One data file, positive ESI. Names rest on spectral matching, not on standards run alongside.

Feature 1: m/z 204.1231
60.0810 Th / 0.13 <C3H10N+ protonated trimethylamine>, 84.0808 Th / 0.06 <C5H10N+>, 85.0284 Th / 1.00 <C4H5O2+ acylcarnitine marker>, 145.0495 Th / 0.08 <C6H9O4+ (loss of C3H9N)>, 204.1228 Th / 0.29 <precursor>
Identity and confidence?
Neutral formula C9H17NO4 ([M+H]+); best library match Acetylcarnitine, SMILES CC(=O)OC(CC(=O)[O-])C[N+](C)(C)C. Compound class: Fatty Acyls. RT = 16 s

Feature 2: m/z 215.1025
56.0497 Th / 0.23 <C3H6N+>, 70.0652 Th / 1.00 <C4H8N+>, 72.0808 Th / 0.70 <C4H10N+>, 84.0443 Th / 0.27 <C4H6NO+>, 84.0807 Th / 0.38 <C5H10N+>, 86.0600 Th / 0.23 <C4H8NO+>, 86.0964 Th / 0.50 <C5H12N+>, 95.0855 Th / 0.37 <C7H11+>, 98.0964 Th / 0.46 <C6H12N+>, 141.1021 Th / 0.39 <C7H13N2O+ (loss of C2H2O3)>,
169.0969 Th / 0.32 <C8H13N2O2+ (loss of CH2O2)>, 169.1335 Th / 0.43, 197.0925 Th / 0.26 <C9H13N2O3+ (loss of H2O)>, 197.1290 Th / 0.26
Annotation?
Ion C9H15N2O4+, likely [M+H]+ of C9H14N2O4; structure open. RT = 14 s

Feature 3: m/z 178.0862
91.0542 Th / 0.17 <C7H7+ (loss of C3H5NO2)>, 104.0494 Th / 0.47 <C7H6N+ (loss of C3H6O2)>, 105.0698 Th / 0.23 <C8H9+ (loss of C2H3NO2)>, 130.0650 Th / 0.16 <C9H8N+ (loss of CH4O2)>, 132.0444 Th / 0.27 <C8H6NO+ (loss of C2H6O)>, 132.0806 Th / 1.00 <C9H10N+ (loss of CH2O2)>, 136.0387 Th / 0.18 <C7H6NO2+ (loss of C3H6)>, 136.0749 Th / 0.19 <C8H10NO+ (loss of C2H2O)>, 137.1071 Th / 0.16, 150.0541 Th / 0.24 <C8H8NO2+ (loss of C2H4)>,
150.0654 Th / 0.18, 160.0391 Th / 0.82, 160.0750 Th / 0.15 <C10H10NO+ (loss of H2O)>, 178.0850 Th / 0.40 <precursor>
Which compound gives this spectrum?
Ion formula C10H12NO2+; adduct and structure open. RT = 11 s

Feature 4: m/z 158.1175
56.0498 Th / 0.22 <C3H6N+>, 69.0700 Th / 0.13 <C5H9+ (loss of C3H7NO2)>, 70.0652 Th / 0.23 <C4H8N+ (loss of C4H8O2)>, 78.9971 Th / 0.18, 84.0444 Th / 0.15 <C4H6NO+ (loss of C4H10O)>, 84.0808 Th / 0.15 <C5H10N+ (loss of C3H6O2)>, 86.0964 Th / 0.19 <C5H12N+ (loss of C3H4O2)>, 97.0076 Th / 0.17, 106.9920 Th / 0.38, 111.9684 Th / 0.20,
112.0757 Th / 0.57 <C6H10NO+ (loss of C2H6O)>, 112.1120 Th / 1.00 <C7H14N+ (loss of CH2O2)>, 125.0025 Th / 0.24, 158.1174 Th / 0.54 <precursor>
What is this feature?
Ion formula C8H16NO2+; adduct and structure open. RT = 13 s

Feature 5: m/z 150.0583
56.0498 Th / 1.00 <C3H6N+ (loss of C2H6O2S)>, 61.0108 Th / 0.51 <C2H5S+ (loss of C3H7NO2)>, 62.9819 Th / 0.04, 74.0237 Th / 0.06 <C2H4NO2+ (loss of C3H8S)>, 74.0600 Th / 0.07 <C3H8NO+ (loss of C2H4OS)>, 84.0443 Th / 0.04 <C4H6NO+ (loss of CH6OS)>, 87.0263 Th / 0.13 <C4H7S+ (loss of CH5NO2)>, 102.0549 Th / 0.23 <C4H8NO2+ (loss of CH4S)>, 104.0528 Th / 0.72 <C4H10NS+ (loss of CH2O2)>, 133.0317 Th / 0.55 <C5H9O2S+ (loss of NH3)>,
150.0584 Th / 0.08 <precursor>
Annotation?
[M+H]+, C5H11NO2S, C(=O)(O)C(N)CCSC, Methionine [level 2]. Compound class: Carboxylic acids and derivatives. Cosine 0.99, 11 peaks. RT = 16 s

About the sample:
Sample origin: Mus musculus
Acquired on: Q Exactive
Preparation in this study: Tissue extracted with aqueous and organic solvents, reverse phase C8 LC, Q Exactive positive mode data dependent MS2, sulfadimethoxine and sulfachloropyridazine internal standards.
Health: Chagas disease
Time: 12 days post infection
Setting: duodenum
Material: small intestine tissue
Treatment: Trypanosoma cruzi infection
Distance from anus: 50 cm
Method: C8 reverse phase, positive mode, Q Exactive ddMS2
Data set: Mice GIMap Small-Intestine Positive
